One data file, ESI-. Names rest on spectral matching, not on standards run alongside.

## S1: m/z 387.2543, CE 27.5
99.0802 (5), 106.0411 (7), 113.0959 (2), 119.0488 (9), 121.0282 (5), 133.0647 (3), 203.1441 (2), 217.1596 (4, C15H21O- loss of C9H14O3), 231.1748 (8, C16H23O- loss of C8H12O3), 243.1758 (5, C17H23O- loss of C7H12O3), 245.1910 (5, C17H25O- loss of C7H10O3), 259.2068 (8, C18H27O- loss of C6H8O3), 273.1863 (4, C18H25O2- loss of C6H10O2), 289.2173 (10, C19H29O2- loss of C5H6O2), 301.2177 (3, C20H29O2- loss of C4H6O2), 343.2643 (61, C23H35O2- loss of CO2), 344.2675 (5), 387.2543 (100, precursor)
Call: Ion formula C24H35O4-; adduct and structure open. Confidence 0.99.

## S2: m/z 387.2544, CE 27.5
92.0253 (1), 106.0410 (5), 107.0492 (3), 119.0490 (13), 121.0283 (5), 133.0647 (4), 161.0965 (1), 189.1277 (1), 203.1434 (1), 231.1751 (20, C16H23O- loss of C8H12O3), 245.1900 (1), 257.1911 (24, C18H25O- loss of C6H10O3), 258.1940 (1), 323.2378 (1, C23H31O- loss of CH2O2 + H2O), 325.2538 (26, C23H33O- loss of CH2O3), 326.2573 (2), 343.2636 (2, C23H35O2- loss of CO2), 387.2544 (100, precursor)
Call: Ion formula C24H35O4-; adduct and structure open. Likely class: Benzene and substituted derivatives. Confidence 1.00.

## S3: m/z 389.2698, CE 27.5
59.0124 (18), 61.9869 (3), 92.0253 (3), 106.0410 (4), 119.0491 (7), 121.0280 (7), 231.1750 (8, C16H23O- loss of C8H14O3), 259.2064 (9, C18H27O- loss of C6H10O3), 261.1867 (5, C17H25O2- loss of C7H12O2), 273.2228 (3, C19H29O- loss of C5H8O3), 275.2012 (4, C18H27O2- loss of C6H10O2), 287.2376 (3, C20H31O- loss of C4H6O3), 315.2691 (5, C22H35O- loss of C2H2O3), 327.2697 (32, C23H35O- loss of CH2O3), 343.2635 (6), 345.2802 (47, C23H37O2- loss of CO2), 346.2833 (4), 389.2699 (100, precursor)
Call: Ion formula C24H37O4-; adduct and structure open. Confidence 1.00.

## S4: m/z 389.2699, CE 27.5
122.0360 (30), 135.0439 (15), 205.1228 (2), 345.2801 (96, C23H37O2- loss of CO2), 346.2831 (7), 389.2701 (100, precursor)
Call: Ion formula C24H37O4-; adduct and structure open. Likely class: Benzene and substituted derivatives. Confidence 1.00.

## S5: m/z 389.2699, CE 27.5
93.0330 (2), 108.0203 (22), 121.0282 (35), 122.0363 (10), 134.0362 (2), 152.0104 (3), 344.2722 (19, C23H36O2-•), 345.2800 (100, C23H37O2- loss of CO2), 346.2831 (7), 389.2701 (83, precursor)
Call: Ion formula C24H37O4-; adduct and structure open. Likely class: Benzene and substituted derivatives. Confidence 1.00.

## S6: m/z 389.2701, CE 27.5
59.0124 (7), 61.9869 (1), 85.0645 (1), 92.0254 (1), 106.0410 (4), 119.0489 (8), 121.0283 (5), 133.0646 (2), 203.1431 (1), 247.2069 (2), 259.2069 (35, C18H27O- loss of C6H10O3), 260.2119 (2), 275.2018 (11, C18H27O2- loss of C6H10O2), 327.2697 (45, C23H35O- loss of CH2O3), 328.2740 (4), 343.2650 (3, C23H35O2- loss of CH2O2), 345.2800 (16, C23H37O2- loss of CO2), 389.2702 (100, precursor)
Call: Ion formula C24H37O4-; adduct and structure open. Confidence 1.00.

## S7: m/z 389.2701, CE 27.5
59.0124 (4), 61.9869 (3), 122.0360 (30), 135.0441 (12), 137.0238 (2), 149.0593 (2), 154.0263 (2), 321.7444 (2), 345.2799 (97, C23H37O2- loss of CO2), 346.2837 (7), 389.2700 (100, precursor)
Call: Ion formula C24H37O4-; adduct and structure open. Likely class: Benzene and substituted derivatives. Confidence 1.00.

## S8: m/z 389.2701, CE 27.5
92.0253 (1), 106.0412 (6), 108.0204 (2), 119.0489 (6), 121.0283 (5), 133.0646 (1), 231.1757 (5, C16H23O- loss of C8H14O3), 233.1542 (1), 247.1700 (5, C16H23O2- loss of C8H14O2), 259.2063 (6, C18H27O- loss of C6H10O3), 275.2023 (4, C18H27O2- loss of C6H10O2), 327.2696 (20, C23H35O- loss of CH2O3), 328.2722 (2), 343.2658 (2), 345.2801 (63, C23H37O2- loss of CO2), 346.2827 (3), 389.2702 (100, precursor)
Call: Ion formula C24H37O4-; adduct and structure open. Confidence 1.00.

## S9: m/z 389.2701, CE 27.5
121.0283 (5), 122.0362 (28), 135.0441 (13), 154.0258 (2), 205.1229 (2), 345.2802 (93, C23H37O2- loss of CO2), 346.2836 (5), 389.2701 (100, precursor)
Call: Ion formula C24H37O4-; adduct and structure open. Likely class: Benzene and substituted derivatives. Confidence 1.00.

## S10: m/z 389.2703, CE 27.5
59.0124 (27), 61.9869 (3), 106.0409 (6), 119.0489 (7), 121.0282 (9), 133.0643 (2), 141.0155 (6), 143.0206 (3), 231.1755 (16, C16H23O- loss of C8H14O3), 247.1697 (2, C16H23O2- loss of C8H14O2), 259.2068 (10, C18H27O- loss of C6H10O3), 275.2019 (7, C18H27O2- loss of C6H10O2), 286.9171 (2), 327.2698 (27, C23H35O- loss of CH2O3), 344.2691 (2), 345.2800 (39, C23H37O2- loss of CO2), 346.2836 (4), 389.2696 (100, precursor)
Call: Ion formula C24H37O4-; adduct and structure open. Confidence 1.00.

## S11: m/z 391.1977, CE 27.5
59.0124 (100), 71.0124 (5), 85.0281 (2), 89.0228 (4), 101.0232 (5), 113.0233 (3), 119.0336 (2), 161.0447 (4), 331.1764 (9, C16H27O7- loss of C2H4O2)
Call: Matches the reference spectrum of 2-(hydroxymethyl)-6-[[(1R,4S)-2,2,4-trimethyl-3-oxabicyclo[2.2.2]octan-5-yl]oxy]oxane-3,4,5-triol. Formula C16H28O7, ion [M+CH3COO]-, structure CC1(C)OC2(C)CCC1CC2OC1OC(CO)C(O)C(O)C1O. Stereochemistry is not determined. Compound class: Organooxygen compounds.

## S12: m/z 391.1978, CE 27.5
59.0124 (100), 71.0124 (19), 73.0280 (3), 85.0280 (5), 89.0230 (23), 101.0230 (18), 113.0230 (11), 119.0337 (10), 143.0340 (2), 161.0445 (14), 179.0552 (6), 331.1764 (72, C16H27O7- loss of C2H4O2), 332.1800 (4)
Call: Neutral formula C16H28O7 ([M+CH3COO]-); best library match 2-(hydroxymethyl)-6-[[(1R,4S)-2,2,4-trimethyl-3-oxabicyclo[2.2.2]octan-5-yl]oxy]oxane-3,4,5-triol, SMILES CC1(C)OC2(C)CCC1CC2OC1OC(CO)C(O)C(O)C1O. No standard was run, so an isomer is possible. Compound class: Organic oxygen compounds > Organooxygen compounds.

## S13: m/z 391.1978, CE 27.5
59.0124 (100), 71.0124 (24), 73.0280 (7), 83.0124 (3), 85.0281 (9), 89.0230 (14), 99.0075 (3), 101.0230 (22), 113.0231 (12), 119.0337 (6), 143.0338 (2), 159.0290 (2), 161.0445 (20), 179.0553 (2), 331.1764 (32, C16H27O7- loss of C2H4O2)
Call: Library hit: 2-(hydroxymethyl)-6-[[(1R,4S)-2,2,4-trimethyl-3-oxabicyclo[2.2.2]octan-5-yl]oxy]oxane-3,4,5-triol; C16H28O7; [M+CH3COO]-; CC1(C)OC2(C)CCC1CC2OC1OC(CO)C(O)C(O)C1O. A positional isomer or stereoisomer could give the same spectrum.

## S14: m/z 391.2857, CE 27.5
106.0410 (5), 119.0488 (8), 121.0282 (6), 133.0648 (2), 189.1279 (2), 301.2902 (3), 329.2850 (100, C23H37O- loss of CH2O3), 330.2885 (9), 373.2749 (51, C24H37O3- loss of H2O), 374.2781 (5), 391.2854 (42, precursor)
Call: Ion formula C24H39O4-; adduct and structure open. Confidence 0.99.

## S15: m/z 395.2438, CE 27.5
59.0123 (3), 61.9869 (7), 71.0488 (4), 163.1118 (4), 191.1072 (13, C12H15O2-), 205.1224 (2), 249.1852 (2), 257.1546 (2), 277.1812 (5, C17H25O3- loss of C5H10O3), 289.2175 (4, C19H29O2- loss of C3H6O4), 291.1965 (2, C18H27O3- loss of C4H8O3), 329.2118 (2, C21H29O3- loss of CH6O3), 331.2278 (3, C21H31O3- loss of CH2O2 + H2O), 333.2427 (5), 349.2385 (18, C21H33O4- loss of CH2O2), 351.2542 (31, C21H35O4- loss of CO2), 352.2577 (2), 395.2434 (100, precursor)
Call: Ion formula C22H35O6-; adduct and structure open. Confidence 1.00.

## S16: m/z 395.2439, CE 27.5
73.0281 (4), 121.0284 (2), 219.1750 (7, C15H23O- loss of C7H12O5), 231.1744 (3), 247.1702 (28, C16H23O2- loss of C6H12O4), 248.1738 (2), 257.1912 (2, C18H25O- loss of C4H10O5), 261.1865 (2, C17H25O2- loss of C5H10O4), 273.1856 (3, C18H25O2- loss of C4H10O4), 275.2016 (13, C18H27O2- loss of C4H8O4), 277.1809 (13, C17H25O3- loss of C5H10O3), 289.1813 (2, C18H25O3- loss of C4H10O3), 291.1966 (9, C18H27O3- loss of C4H8O3), 313.2164 (3), 315.2329 (2, C21H31O2- loss of CH4O4), 333.2441 (4, C21H33O3- loss of CH2O3), 351.2543 (7, C21H35O4- loss of CO2), 395.2440 (100, precursor)
Call: Ion formula C22H35O6-; adduct and structure open. Confidence 1.00.

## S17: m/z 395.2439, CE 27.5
61.9869 (17), 99.0800 (3), 119.0489 (2), 121.0279 (2), 129.0908 (2), 139.0751 (2), 191.1432 (9), 203.1431 (3), 219.1385 (31, C14H19O2- loss of C8H16O4), 220.1416 (2), 249.1490 (5, C15H21O3- loss of C7H14O3), 271.2066 (8, C19H27O- loss of C3H8O5), 297.2221 (2, C21H29O- loss of CH6O5), 315.2334 (2, C21H31O2- loss of CH4O4), 333.2426 (2), 349.2384 (14, C21H33O4- loss of CH2O2), 351.2541 (10, C21H35O4- loss of CO2), 395.2438 (100, precursor)
Call: Ion formula C22H35O6-; adduct and structure open. Confidence 1.00.

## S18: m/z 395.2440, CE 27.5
73.0280 (2), 85.0644 (3), 106.0410 (2), 119.0490 (2), 191.1434 (4, C13H19O-), 205.1592 (4, C14H21O- loss of C8H14O5), 217.1590 (2), 219.1386 (14, C14H19O2- loss of C8H16O4), 233.1545 (17, C15H21O2- loss of C7H14O4), 249.1495 (3, C15H21O3- loss of C7H14O3), 263.1654 (3, C16H23O3- loss of C6H12O3), 271.2068 (9, C19H27O- loss of C3H8O5), 277.1814 (2, C17H25O3- loss of C5H10O3), 297.2231 (2, C21H29O- loss of CH6O5), 333.2431 (2, C21H33O3- loss of CH2O3), 349.2388 (13, C21H33O4- loss of CH2O2), 351.2543 (14, C21H35O4- loss of CO2), 395.2440 (100, precursor)
Call: Ion formula C22H35O6-; adduct and structure open. Confidence 1.00.

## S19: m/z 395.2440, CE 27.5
71.0488 (6), 73.0279 (2), 83.0487 (2), 101.0596 (2), 119.0489 (2), 121.0281 (4), 219.1749 (9, C15H23O- loss of C7H12O5), 231.1753 (2, C16H23O- loss of C6H12O5), 247.1702 (26, C16H23O2- loss of C6H12O4), 248.1732 (2), 271.2073 (4, C19H27O- loss of C3H8O5), 277.1810 (7, C17H25O3- loss of C5H10O3), 285.2224 (5, C20H29O- loss of C2H6O5), 297.2217 (3), 333.2452 (2), 349.2389 (10, C21H33O4- loss of CH2O2), 351.2543 (15, C21H35O4- loss of CO2), 395.2441 (100, precursor)
Call: Ion formula C22H35O6-; adduct and structure open. Confidence 0.99.

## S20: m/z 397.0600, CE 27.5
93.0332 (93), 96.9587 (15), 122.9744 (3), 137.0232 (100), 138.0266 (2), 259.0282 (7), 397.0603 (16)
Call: No confident match or formula.

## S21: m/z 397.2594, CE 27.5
59.0124 (3), 119.0489 (4), 145.0287 (3), 163.0392 (2), 279.2330 (100, C18H31O2- loss of C4H6O4), 280.2369 (8), 339.2010 (3)
Call: Ion formula C22H37O6-; adduct and structure open. Confidence 0.96.

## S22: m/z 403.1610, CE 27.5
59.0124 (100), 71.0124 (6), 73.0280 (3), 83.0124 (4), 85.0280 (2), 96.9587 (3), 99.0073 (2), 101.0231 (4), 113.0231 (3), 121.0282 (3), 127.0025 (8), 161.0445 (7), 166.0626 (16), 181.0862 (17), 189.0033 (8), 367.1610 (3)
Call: Not annotated.

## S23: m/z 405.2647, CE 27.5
106.0410 (10), 119.0489 (24), 121.0282 (9), 150.0312 (29), 163.0390 (24), 177.0548 (7), 182.0211 (12), 203.1436 (12, C14H19O-), 231.1754 (19, C16H23O- loss of C8H14O4), 247.1334 (9, C15H19O3- loss of C9H18O2), 259.2067 (75, C18H27O- loss of C6H10O4), 287.2018 (30, C19H27O2- loss of C5H10O3), 289.2174 (7, C19H29O2- loss of C5H8O3), 331.1916 (83, C20H27O4- loss of C4H10O), 343.2643 (100, C23H35O2- loss of CH2O3), 344.2675 (7), 387.2545 (69, C24H35O4- loss of H2O), 405.2646 (26, precursor)
Call: Ion formula C24H37O5-; adduct and structure open. Likely class: Steroids and steroid derivatives. Confidence 1.00.

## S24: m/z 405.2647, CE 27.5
106.0409 (2), 121.0282 (2), 141.1274 (2), 189.1280 (1), 191.1436 (11, C13H19O-), 219.1386 (42, C14H19O2- loss of C10H18O3), 248.1423 (1), 331.2645 (6, C22H35O2- loss of C2H2O3), 333.2796 (1), 341.2538 (1), 343.2650 (1), 359.2599 (5, C23H35O3- loss of CH2O2), 361.2750 (10, C23H37O3- loss of CO2), 405.2650 (100, precursor)
Call: Ion formula C24H37O5-; adduct and structure open. Confidence 1.00.

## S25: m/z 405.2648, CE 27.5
106.0411 (2), 121.0282 (2), 141.1273 (2), 191.1435 (10, C13H19O-), 219.1387 (45, C14H19O2- loss of C10H18O3), 248.1421 (1), 331.2646 (7, C22H35O2- loss of C2H2O3), 343.2653 (1), 359.2590 (4, C23H35O3- loss of CH2O2), 361.2754 (11, C23H37O3- loss of CO2), 405.2649 (100, precursor)
Call: Ion formula C24H37O5-; adduct and structure open. Confidence 1.00.

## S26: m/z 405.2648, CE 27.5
72.9917 (3), 78.9576 (4), 106.0410 (3), 119.0490 (8), 121.0282 (4), 133.0647 (2), 152.9947 (6), 231.1751 (13, C16H23O- loss of C8H14O4), 233.1555 (1, C15H21O2- loss of C9H16O3), 247.1703 (4, C16H23O2- loss of C8H14O3), 261.1861 (14, C17H25O2- loss of C7H12O3), 285.2220 (2, C20H29O- loss of C4H8O4), 303.2349 (1), 313.2540 (21, C22H33O- loss of C2H4O4), 325.2539 (16, C23H33O- loss of CH4O4), 343.2644 (5, C23H35O2- loss of CH2O3), 361.2750 (5, C23H37O3- loss of CO2), 405.2648 (100, precursor)
Call: Ion formula C24H37O5-; adduct and structure open. Confidence 0.95.

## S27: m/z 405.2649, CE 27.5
58.0046 (3), 106.0408 (2), 119.0490 (1), 121.0280 (1), 145.0130 (1), 189.1276 (1), 191.1434 (6, C13H19O-), 203.1438 (2), 219.1386 (49, C14H19O2- loss of C10H18O3), 221.1544 (4, C14H21O2- loss of C10H16O3), 247.1338 (6, C15H19O3- loss of C9H18O2), 249.1495 (35, C15H21O3- loss of C9H16O2), 325.2535 (5, C23H33O- loss of CH4O4), 343.2649 (1), 361.2753 (2), 405.2649 (100, precursor)
Call: Ion formula C24H37O5-; adduct and structure open. Likely class: Fatty Acyls. Confidence 1.00.

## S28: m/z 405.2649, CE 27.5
59.0124 (8), 81.0331 (18), 84.0202 (16), 98.0359 (27), 99.0439 (16), 108.0204 (27), 122.0361 (7), 126.0310 (11), 235.1335 (5, C14H19O3- loss of C10H18O2), 289.2531 (8, C20H33O- loss of C4H4O4), 301.2545 (10, C21H33O- loss of C3H4O4), 315.2691 (36, C22H35O- loss of C2H2O4), 317.2495 (7, C21H33O2- loss of C3H4O3), 319.2643 (43, C21H35O2- loss of C3H2O3), 333.2802 (100, C22H37O2- loss of C2O3), 343.2644 (33, C23H35O2- loss of CH2O3), 361.2750 (90, C23H37O3- loss of CO2), 405.2649 (37, precursor)
Call: Ion formula C24H37O5-; adduct and structure open. Confidence 0.98.

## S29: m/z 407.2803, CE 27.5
59.0124 (4), 80.0254 (5), 81.0332 (14), 84.0202 (10), 98.0360 (25), 99.0438 (14), 108.0204 (25), 126.0310 (8), 291.2693 (9, C20H35O- loss of C4H4O4), 303.2697 (7, C21H35O- loss of C3H4O4), 317.2850 (26, C22H37O- loss of C2H2O4), 319.2644 (5, C21H35O2- loss of C3H4O3), 321.2802 (26, C21H37O2- loss of C3H2O3), 335.2959 (100, C22H39O2- loss of C2O3), 336.2999 (10), 345.2799 (18, C23H37O2- loss of CH2O3), 363.2907 (59, C23H39O3- loss of CO2), 364.2946 (6)
Call: Ion formula C24H39O5-; adduct and structure open. Confidence 1.00.

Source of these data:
Source given for the study: Ginkgo biloba
Instrument: Q Exactive
Study: Reference metabolome of Ginkgo biloba, several tissues, redundant spectra removed
